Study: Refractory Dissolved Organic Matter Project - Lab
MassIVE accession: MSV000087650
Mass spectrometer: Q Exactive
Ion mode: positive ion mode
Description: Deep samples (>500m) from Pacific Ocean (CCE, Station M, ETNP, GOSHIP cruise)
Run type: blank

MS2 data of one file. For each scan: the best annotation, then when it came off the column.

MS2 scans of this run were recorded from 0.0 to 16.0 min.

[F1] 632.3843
- Tall (> 30 %): 201.112 [C10H17O4+], 245.138 [C12H21O5+]
- Medium (10–30 %): 89.059 [C4H9O2+], 133.085 [C6H13O3+], 289.164 [C14H25O6+], 333.191 [C19H27NO4+•]
- Short (≤ 10 %): 54.979, 65.009, 81.104, 84.062, 91.929, 104.103, 104.850, 125.144, 146.979, 157.192, 159.159, 164.063, 183.100 [C10H15O3+], 227.128, 229.824, 251.304, 266.745, 323.666, 330.203, 368.748, 463.182, 598.309
Assignment: Ion C28H58NO14+, likely [M+NH4]+ of C28H54O14; structure open. Observed at 335 s.
Candidates for C28H54O14 [M+NH4]+, with the chance of each: O=C(CCCCCCC(=O)OCCOCCOCCOCCOCCO)OCCOCCOCCOCCOCCO (in silico) 13% | O=C(O)CCCCCCC(=O)OCCOCCOCCOCCOCCOCCOCCOCCOCCOCCO (in silico) 6% | not listed 81%

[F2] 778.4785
- Tall (> 30 %): 215.127 [C11H19O4+]
- Medium (10–30 %): 89.059 [C4H9O2+], 133.085 [C6H13O3+], 259.155 [C16H21NO2+•], 303.178 [C15H27O6+]
- Short (≤ 10 %): 60.925, 79.066, 99.872, 122.031, 130.941, 167.049, 237.081, 241.142 [C13H21O4+], 252.715, 292.098, 295.344, 347.207, 388.209 [C22H30NO5+], 481.192, 638.485
Assignment: Ion C35H72NO17+, likely [M+NH4]+ of C35H68O17; structure open. Observed at 373 s.
Candidates for C35H68O17 [M+NH4]+, with the chance of each: O=C(O)CCCCCCCC(=O)OCCOCCOCCOCCOCCOCCOCCOCCOCCOCCOCCOCCOCCO (in silico) 22% | not listed 78%

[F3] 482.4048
- Tall (> 30 %): 89.059, 133.086
- Medium (10–30 %): 57.069 [C4H9+], 71.085 [C5H11+], 85.101 [C6H13+], 177.112, 283.175 [C12H27O7+]
- Short (≤ 10 %): 97.101, 99.116, 107.070 [C4H11O3+], 111.116 [C8H15+], 113.132, 125.132, 130.086, 151.097 [C6H15O4+], 195.122 [C8H19O5+], 239.149 [C10H23O6+], 271.265, 465.388
Assignment: Ion C25H56NO7+, likely [M+NH4]+ of C25H52O7; structure open. Likely class: Organooxygen compounds. Observed at 615 s.
Candidates for C25H52O7 [M+NH4]+, with the chance of each: CCCCCCCCCCCCCOCCOCCOCCOCCOCCOCCO 30% | CC(C)CCCCCCCCCCOCCOCCOCCOCCOCCOCCO 9% | not listed 61%

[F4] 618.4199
- Tall (> 30 %): 87.044 [C4H7O2+]
- Medium (10–30 %): 233.189 [C16H25O+], 277.215 [C18H29O2+]
- Short (≤ 10 %): 57.070, 59.918, 68.958, 108.049, 113.897, 116.070, 121.065 [C8H9O+], 130.030, 131.070 [C6H11O3+], 133.085, 147.081 [C10H11O+], 158.946, 165.091 [C10H13O2+], 191.107, 219.122, 311.150, 333.285, 359.303, 394.863, 399.446, 425.387, 474.186, 581.412
Assignment: Ion C32H60NO10+, likely [M+NH4]+ of C32H56O10; structure open. Observed at 602 s.
Candidates for C32H56O10 [M+NH4]+, with the chance of each: CCCCCCCCc1ccc(OCCOCCOCCOCCOCCOCCOCCOCCOC(C)=O)cc1 21% | CC(=O)OCCOCCOCCOCCOCCOCCOCCOCCOc1ccc(C(C)(C)CC(C)(C)C)cc1 (in silico) 5% | not listed 74%

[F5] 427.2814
- Tall (> 30 %): 427.280 [C25H40NaO4+ precursor]
- Medium (10–30 %): 301.140 [C16H22NaO4+], 315.156 [C17H24NaO4+]
- Short (≤ 10 %): 62.898, 82.031, 101.952, 114.042, 138.985, 171.004, 177.202, 180.047, 189.015 [C8H6NaO4+], 210.154, 230.826, 231.232, 315.122, 397.709
Assignment: Ion C25H40NaO4+, likely [M+Na]+ of C25H40O4; structure open. Likely class: Benzene and substituted derivatives. Observed at 690 s.
Candidates for C25H40O4 [M+Na]+, with the chance of each: 2-O-nonyl 1-O-octyl benzene-1,2-dicarboxylate, CCCCCCCCCOC(=O)c1ccccc1C(=O)OCCCCCCCC 30% | CC(C)CCCCCCOC(=O)c1ccccc1C(=O)OCCCCCC(C)C 10% | 2-O-(7-methyloctyl) 1-O-octyl benzene-1,2-dicarboxylate, CCCCCCCCOC(=O)c1ccccc1C(=O)OCCCCCCC(C)C 8% | 2-O-(6-methylheptyl) 1-O-nonyl benzene-1,2-dicarboxylate, CCCCCCCCCOC(=O)c1ccccc1C(=O)OCCCCCC(C)C 6% | not listed 46%
